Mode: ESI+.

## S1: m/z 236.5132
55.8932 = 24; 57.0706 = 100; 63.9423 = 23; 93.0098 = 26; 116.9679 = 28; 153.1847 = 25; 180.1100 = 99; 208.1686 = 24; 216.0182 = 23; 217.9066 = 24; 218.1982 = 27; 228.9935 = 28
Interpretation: No annotation. Observed at 24.5 min.

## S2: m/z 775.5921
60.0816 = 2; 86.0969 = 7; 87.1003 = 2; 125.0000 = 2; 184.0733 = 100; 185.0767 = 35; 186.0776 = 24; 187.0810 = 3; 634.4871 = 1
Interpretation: Unknown. Observed at 22.8 min.

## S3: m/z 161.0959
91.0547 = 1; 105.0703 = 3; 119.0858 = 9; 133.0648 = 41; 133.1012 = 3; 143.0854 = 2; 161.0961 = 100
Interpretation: Ion formula C11H13O+; adduct and structure open. Estimated probability 1.00. Observed at 23.1 min.
Peak assignments: 105.0703: C8H9+ (loss of C3H4O); 119.0858: C9H11+ (loss of C2H2O); 133.0648: C9H9O+ (loss of C2H4); 133.1012: C10H13+ (loss of CO); 161.0961: precursor

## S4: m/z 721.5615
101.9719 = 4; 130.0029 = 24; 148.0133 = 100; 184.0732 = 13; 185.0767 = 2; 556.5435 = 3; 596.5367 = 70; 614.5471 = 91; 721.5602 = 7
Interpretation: No annotation. Observed at 23.5 min.

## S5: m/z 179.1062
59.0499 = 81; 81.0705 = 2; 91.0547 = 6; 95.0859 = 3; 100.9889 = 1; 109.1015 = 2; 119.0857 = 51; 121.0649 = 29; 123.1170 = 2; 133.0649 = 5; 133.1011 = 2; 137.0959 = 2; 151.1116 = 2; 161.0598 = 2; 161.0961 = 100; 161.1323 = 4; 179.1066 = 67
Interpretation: Ion C11H15O2+, likely [M+H]+ of C11H14O2; structure open. Class: Organooxygen compounds. Estimated probability 0.96. Observed at 22.7 min.
Chance of each structure for C11H14O2 [M+H]+: 0.31 1-[4-(2-hydroxypropan-2-yl)phenyl]ethanone, CC(=O)c1ccc(C(C)(C)O)cc1; 0.08 1-[3-(2-hydroxypropan-2-yl)phenyl]ethanone, CC(=O)c1cccc(C(C)(C)O)c1; 0.61 other
Peak assignments: 59.0499: C3H7O+ (loss of C8H8O); 91.0547: C7H7+ (loss of C4H8O2); 119.0857: C9H11+ (loss of C2H4O2); 121.0649: C8H9O+ (loss of C3H6O); 133.0649: C9H9O+ (loss of C2H6O); 161.0961: C11H13O+ (loss of H2O); 179.1066: precursor

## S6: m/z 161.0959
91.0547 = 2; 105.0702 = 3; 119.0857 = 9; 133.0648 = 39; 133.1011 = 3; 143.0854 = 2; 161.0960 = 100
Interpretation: Ion formula C11H13O+; adduct and structure open. Estimated probability 1.00. Observed at 23.7 min.
Peak assignments: 91.0547: C7H7+ (loss of C4H6O); 105.0702: C8H9+ (loss of C3H4O); 119.0857: C9H11+ (loss of C2H2O); 133.0648: C9H9O+ (loss of C2H4); 133.1011: C10H13+ (loss of CO); 143.0854: C11H11+ (loss of H2O); 161.0960: precursor

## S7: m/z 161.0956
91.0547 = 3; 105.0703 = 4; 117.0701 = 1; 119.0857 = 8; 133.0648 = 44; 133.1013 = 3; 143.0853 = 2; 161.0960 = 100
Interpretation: Ion formula C11H13O+; adduct and structure open. Estimated probability 1.00. Observed at 21.8 min.
Peak assignments: 91.0547: C7H7+ (loss of C4H6O); 105.0703: C8H9+ (loss of C3H4O); 119.0857: C9H11+ (loss of C2H2O); 133.0648: C9H9O+ (loss of C2H4); 133.1013: C10H13+ (loss of CO); 143.0853: C11H11+ (loss of H2O); 161.0960: precursor

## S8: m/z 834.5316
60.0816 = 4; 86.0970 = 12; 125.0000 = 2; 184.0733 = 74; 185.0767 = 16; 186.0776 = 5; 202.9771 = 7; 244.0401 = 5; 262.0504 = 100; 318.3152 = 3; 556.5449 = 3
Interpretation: No confident match or formula. Observed at 22.0 min.

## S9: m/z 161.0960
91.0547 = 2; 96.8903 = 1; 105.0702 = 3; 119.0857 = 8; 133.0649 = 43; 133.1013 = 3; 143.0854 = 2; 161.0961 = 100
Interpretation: Ion formula C11H13O+; adduct and structure open. Estimated probability 1.00. Observed at 24.2 min.
Peak assignments: 105.0702: C8H9+ (loss of C3H4O); 119.0857: C9H11+ (loss of C2H2O); 133.0649: C9H9O+ (loss of C2H4); 133.1013: C10H13+ (loss of CO); 143.0854: C11H11+ (loss of H2O); 161.0961: precursor

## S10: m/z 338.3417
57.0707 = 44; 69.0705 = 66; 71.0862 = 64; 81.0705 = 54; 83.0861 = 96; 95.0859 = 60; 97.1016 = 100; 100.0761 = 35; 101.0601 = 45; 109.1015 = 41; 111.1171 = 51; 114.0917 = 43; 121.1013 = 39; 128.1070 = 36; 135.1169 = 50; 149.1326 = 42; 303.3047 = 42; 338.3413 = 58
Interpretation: C22H43NO, seen as [M+H]+: FA 22:1 amide. Belongs to fatty acid amide. Observed at 21.4 min.
Peak assignments: 57.0707: C4H9+; 69.0705: C5H9+; 71.0862: C5H11+; 81.0705: C6H9+; 83.0861: C6H11+; 95.0859: C7H11+; 97.1016: C7H13+; 100.0761: C5H10NO+; 109.1015: C8H13+; 111.1171: C8H15+; 114.0917: C6H12NO+; 121.1013: C9H13+; 128.1070: C7H14NO+; 135.1169: C10H15+; 149.1326: C11H17+ (loss of C11H27NO); 303.3047: C22H39+ (loss of H2O + NH3); 338.3413: precursor

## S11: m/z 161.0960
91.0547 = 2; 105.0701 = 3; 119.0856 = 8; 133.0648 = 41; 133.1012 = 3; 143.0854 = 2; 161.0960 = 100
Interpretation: Ion formula C11H13O+; adduct and structure open. Estimated probability 1.00. Observed at 22.6 min.
Peak assignments: 91.0547: C7H7+ (loss of C4H6O); 105.0701: C8H9+ (loss of C3H4O); 119.0856: C9H11+ (loss of C2H2O); 133.0648: C9H9O+ (loss of C2H4); 133.1012: C10H13+ (loss of CO); 143.0854: C11H11+ (loss of H2O); 161.0960: precursor

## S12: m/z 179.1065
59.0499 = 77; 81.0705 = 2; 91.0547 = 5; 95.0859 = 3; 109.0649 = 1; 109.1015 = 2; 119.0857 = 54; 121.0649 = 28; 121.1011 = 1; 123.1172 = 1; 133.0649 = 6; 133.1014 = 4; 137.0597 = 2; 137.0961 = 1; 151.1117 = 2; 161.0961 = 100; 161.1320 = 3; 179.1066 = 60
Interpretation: Ion C11H15O2+, likely [M+H]+ of C11H14O2; structure open. Class: Organooxygen compounds. Estimated probability 0.96. Observed at 22.1 min.
Chance of each structure for C11H14O2 [M+H]+: 0.31 1-[4-(2-hydroxypropan-2-yl)phenyl]ethanone, CC(=O)c1ccc(C(C)(C)O)cc1; 0.08 1-[3-(2-hydroxypropan-2-yl)phenyl]ethanone, CC(=O)c1cccc(C(C)(C)O)c1; 0.61 other
Peak assignments: 59.0499: C3H7O+ (loss of C8H8O); 91.0547: C7H7+ (loss of C4H8O2); 119.0857: C9H11+ (loss of C2H4O2); 121.0649: C8H9O+ (loss of C3H6O); 133.0649: C9H9O+ (loss of C2H6O); 161.0961: C11H13O+ (loss of H2O); 179.1066: precursor

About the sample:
Source given for the study: Bathymodiolus antarcticus|1684310
MS platform: Q Exactive
Preparation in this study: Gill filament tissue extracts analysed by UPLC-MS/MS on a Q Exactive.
Study design: Spatial metabolomics of deep-sea mussel gill tissue hosting intracellular symbiotic bacteria. The UPLC-MS/MS assay profiles gill filament extracts from several Bathymodiolus and related mussel species, alongside blanks.
Material: gill filament
Title: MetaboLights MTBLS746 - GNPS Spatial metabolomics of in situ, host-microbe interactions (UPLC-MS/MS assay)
Tags: GNPS Metabolomics MetaboLights
